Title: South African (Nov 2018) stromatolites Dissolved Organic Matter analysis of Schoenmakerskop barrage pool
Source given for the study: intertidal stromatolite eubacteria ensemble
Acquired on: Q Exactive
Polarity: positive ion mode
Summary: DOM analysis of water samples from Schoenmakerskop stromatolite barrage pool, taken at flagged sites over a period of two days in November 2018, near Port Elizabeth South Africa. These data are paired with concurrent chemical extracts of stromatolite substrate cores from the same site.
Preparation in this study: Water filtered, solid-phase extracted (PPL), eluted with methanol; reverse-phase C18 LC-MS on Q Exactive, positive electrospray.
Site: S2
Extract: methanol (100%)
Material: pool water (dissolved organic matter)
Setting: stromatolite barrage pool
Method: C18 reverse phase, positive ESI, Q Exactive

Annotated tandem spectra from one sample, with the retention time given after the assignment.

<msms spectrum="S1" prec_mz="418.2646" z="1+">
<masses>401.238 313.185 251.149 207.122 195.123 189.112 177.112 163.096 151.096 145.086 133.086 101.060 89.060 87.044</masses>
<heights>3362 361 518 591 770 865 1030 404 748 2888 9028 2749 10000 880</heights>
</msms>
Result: Likely formula C17H36O10 ([M+NH4]+, ion C17H40NO10+). Class: Glycerolipids. Elutes at 3.36 min.
Chance of each structure for C17H36O10 [M+NH4]+: OCCOCCOCCOCCOCCOCC(O)COCCOCCO (in silico) (8%); OCCOCCOCCOCCOCC(O)COCCOCCOCCO (in silico) (7%); something else (85%)
Annotated peaks: 87.044: C4H7O2+; 89.060: C4H9O2+; 101.060: C5H9O2+; 133.086: C6H13O3+; 145.086: C7H13O3+; 151.096: C6H15O4+; 163.096: C7H15O4+; 177.112: C8H17O4+; 189.112: C9H17O4+; 195.123: C8H19O5+; 207.122: C9H19O5+; 401.238: C17H37O10+ loss of NH3

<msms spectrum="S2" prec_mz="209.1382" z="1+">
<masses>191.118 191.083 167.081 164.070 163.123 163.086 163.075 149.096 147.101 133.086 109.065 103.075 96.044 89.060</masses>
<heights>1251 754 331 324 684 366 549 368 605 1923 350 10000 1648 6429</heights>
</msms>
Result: Likely formula C9H20O5 ([M+H]+, ion C9H21O5+). Elutes at 2.82 min.
Chance of each structure for C9H20O5 [M+H]+: COCCOCCOCCOCCO (44%); something else (56%)
Annotated peaks: 89.060: C4H9O2+ loss of C5H12O3; 103.075: C5H11O2+ loss of C4H10O3; 133.086: C6H13O3+ loss of C3H8O2; 147.101: C7H15O3+ loss of C2H6O2

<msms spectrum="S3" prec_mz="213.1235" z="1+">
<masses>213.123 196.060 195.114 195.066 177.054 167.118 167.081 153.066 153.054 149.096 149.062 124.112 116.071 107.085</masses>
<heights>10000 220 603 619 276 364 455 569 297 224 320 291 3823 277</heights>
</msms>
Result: Likely formula C10H16N2O3 ([M+H]+, ion C10H17N2O3+). Class: Carboxylic acids and derivatives. Elutes at 0.91 min.
Chance of each structure for C10H16N2O3 [M+H]+: Pro-Pro, O=C(O)C1CCCN1C(=O)C1CCCN1 (24%); something else (76%)
Annotated peaks: 107.085: C8H11+ loss of C2H6N2O3; 116.071: C5H10NO2+ loss of C5H7NO; 124.112: C8H14N+ loss of C2H3NO3; 153.054: C8H9O3+ loss of C2H8N2; 153.066: C7H9N2O2+ loss of C3H8O; 167.081: C8H11N2O2+ loss of C2H6O; 167.118: C9H15N2O+ loss of CH2O2; 213.123: C10H17N2O3+ precursor

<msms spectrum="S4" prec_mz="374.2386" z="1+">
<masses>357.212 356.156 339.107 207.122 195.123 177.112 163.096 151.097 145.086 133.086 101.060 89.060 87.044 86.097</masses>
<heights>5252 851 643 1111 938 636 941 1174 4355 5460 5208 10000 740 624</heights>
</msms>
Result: Likely formula C15H32O9 ([M+NH4]+, ion C15H36NO9+). Class: Glycerolipids. Elutes at 2.99 min.
Chance of each structure for C15H32O9 [M+NH4]+: 1,3-bis[2-[2-(2-hydroxyethoxy)ethoxy]ethoxy]propan-2-ol, OCCOCCOCCOCC(O)COCCOCCOCCO (10%); OCCOCCOCCOCCOCC(O)COCCOCCO (in silico) (5%); something else (85%)
Annotated peaks: 87.044: C4H7O2+; 89.060: C4H9O2+; 101.060: C5H9O2+; 133.086: C6H13O3+; 145.086: C7H13O3+; 151.097: C6H15O4+; 163.096: C7H15O4+; 177.112: C8H17O4+ loss of C7H19NO5; 195.123: C8H19O5+ loss of C7H17NO4; 357.212: C15H33O9+ loss of NH3

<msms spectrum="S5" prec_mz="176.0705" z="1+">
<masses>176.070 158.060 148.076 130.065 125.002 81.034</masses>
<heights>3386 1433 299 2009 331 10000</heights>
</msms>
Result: Ion formula C10H10NO2+; adduct and structure open. Elutes at 2.13 min.
Annotated peaks: 81.034: C5H5O+ loss of C5H5NO; 130.065: C9H8N+ loss of CH2O2; 158.060: C10H8NO+ loss of H2O; 176.070: C10H10NO2+ precursor

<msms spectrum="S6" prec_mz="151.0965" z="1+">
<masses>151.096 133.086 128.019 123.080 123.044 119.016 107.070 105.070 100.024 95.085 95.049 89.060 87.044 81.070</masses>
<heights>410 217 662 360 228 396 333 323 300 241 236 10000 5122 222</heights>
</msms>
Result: Ion formula C6H15O4+; adduct and structure open. Class: Organooxygen compounds. Elutes at 1.11 min.
Annotated peaks: 87.044: C4H7O2+ loss of C2H8O2; 89.060: C4H9O2+ loss of C2H6O2; 151.096: C6H15O4+ precursor

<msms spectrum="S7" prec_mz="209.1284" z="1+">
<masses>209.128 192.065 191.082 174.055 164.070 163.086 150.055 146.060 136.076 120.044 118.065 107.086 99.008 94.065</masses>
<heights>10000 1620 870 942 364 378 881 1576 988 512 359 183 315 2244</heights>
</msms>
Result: Ion formula C11H17N2O2+; adduct and structure open. Elutes at 1.45 min.
Annotated peaks: 94.065: C6H8N+ loss of C5H9NO2; 107.086: C8H11+ loss of C3H6N2O2; 118.065: C8H8N+ loss of C3H9NO2; 120.044: C7H6NO+ loss of C4H11NO; 136.076: C8H10NO+ loss of C3H7NO; 146.060: C9H8NO+ loss of C2H9NO; 150.055: C8H8NO2+ loss of C3H9N; 163.086: C9H11N2O+ loss of C2H6O; 164.070: C9H10NO2+ loss of C2H7N; 209.128: C11H17N2O2+ precursor

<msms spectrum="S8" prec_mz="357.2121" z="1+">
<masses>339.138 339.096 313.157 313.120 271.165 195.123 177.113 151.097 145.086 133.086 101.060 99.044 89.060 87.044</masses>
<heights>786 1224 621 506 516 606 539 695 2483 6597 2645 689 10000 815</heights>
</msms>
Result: Likely formula C15H32O9 ([M+H]+, ion C15H33O9+). Class: Glycerolipids. Elutes at 3.05 min.
Chance of each structure for C15H32O9 [M+H]+: 1,3-bis[2-[2-(2-hydroxyethoxy)ethoxy]ethoxy]propan-2-ol, OCCOCCOCCOCC(O)COCCOCCOCCO (10%); OCCOCCOCCOCCOCC(O)COCCOCCO (in silico) (7%); something else (83%)
Annotated peaks: 87.044: C4H7O2+; 89.060: C4H9O2+; 99.044: C5H7O2+; 101.060: C5H9O2+; 133.086: C6H13O3+; 145.086: C7H13O3+; 151.097: C6H15O4+; 177.113: C8H17O4+ loss of C7H16O5; 195.123: C8H19O5+ loss of C7H14O4

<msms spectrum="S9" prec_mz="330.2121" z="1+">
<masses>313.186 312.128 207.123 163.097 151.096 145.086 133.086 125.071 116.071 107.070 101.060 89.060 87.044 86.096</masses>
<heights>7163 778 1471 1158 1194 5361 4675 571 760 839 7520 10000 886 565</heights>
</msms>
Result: Likely formula C13H28O8 ([M+NH4]+, ion C13H32NO8+). Class: Glycerolipids. Elutes at 2.63 min.
Chance of each structure for C13H28O8 [M+NH4]+: OCCOCCOCCOCC(O)COCCOCCO (in silico) (7%); OCCOCCOCCOCCOCC(O)COCCO (in silico) (4%); pentaerythritol ethoxylate (3/4 EO/OH), OCCOCC(COCCO)(COCCO)COCCO (3%); something else (86%)
Annotated peaks: 87.044: C4H7O2+; 89.060: C4H9O2+; 101.060: C5H9O2+; 107.070: C4H11O3+; 133.086: C6H13O3+ loss of C7H19NO5; 145.086: C7H13O3+ loss of C6H19NO5; 151.096: C6H15O4+ loss of C7H17NO4; 163.097: C7H15O4+ loss of C6H17NO4; 313.186: C13H29O8+ loss of NH3

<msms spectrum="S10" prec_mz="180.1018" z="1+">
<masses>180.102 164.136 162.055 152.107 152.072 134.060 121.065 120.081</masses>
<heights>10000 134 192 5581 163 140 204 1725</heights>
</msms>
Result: Ion formula C10H14NO2+; adduct and structure open. Class: Pyridines and derivatives. Elutes at 3.27 min.
Annotated peaks: 120.081: C8H10N+ loss of C2H4O2; 152.107: C9H14NO+ loss of CO; 180.102: C10H14NO2+ precursor

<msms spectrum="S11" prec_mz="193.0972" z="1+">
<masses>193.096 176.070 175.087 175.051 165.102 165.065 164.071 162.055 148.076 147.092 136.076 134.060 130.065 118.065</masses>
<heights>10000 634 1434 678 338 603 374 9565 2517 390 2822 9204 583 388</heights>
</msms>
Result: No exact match. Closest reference: cotinine, CN1C(=O)CCC1c1cccnc1 ([M+H]+ 177.1022), shifted by +15.9949 (+O). Ion C10H13N2O2+, neutral C10H12N2O2. The link is tentative. Elutes at 2.25 min.
Annotated peaks: 118.065: C8H8N+ loss of C2H5NO2; 130.065: C9H8N+ loss of CH5NO2; 134.060: C8H8NO+ loss of C2H5NO; 136.076: C8H10NO+ loss of C2H3NO; 148.076: C9H10NO+ loss of CH3NO; 162.055: C9H8NO2+ loss of CH5N; 164.071: C9H10NO2+ loss of CH3N; 165.065: C8H9N2O2+ loss of C2H4; 165.102: C9H13N2O+ loss of CO; 175.087: C10H11N2O+ loss of H2O; 176.070: C10H10NO2+ loss of NH3; 193.096: C10H13N2O2+ precursor

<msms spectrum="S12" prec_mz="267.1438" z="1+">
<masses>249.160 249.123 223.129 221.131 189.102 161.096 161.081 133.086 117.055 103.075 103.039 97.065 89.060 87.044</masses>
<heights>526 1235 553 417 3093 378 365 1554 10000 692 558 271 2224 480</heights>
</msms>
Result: Likely formula C11H22O7 ([M+H]+, ion C11H23O7+). Elutes at 3.39 min.
Annotated peaks: 87.044: C4H7O2+ loss of C7H16O5; 89.060: C4H9O2+ loss of C7H14O5; 103.039: C4H7O3+ loss of C7H16O4; 103.075: C5H11O2+ loss of C6H12O5; 117.055: C5H9O3+ loss of C6H14O4; 133.086: C6H13O3+ loss of C5H10O4
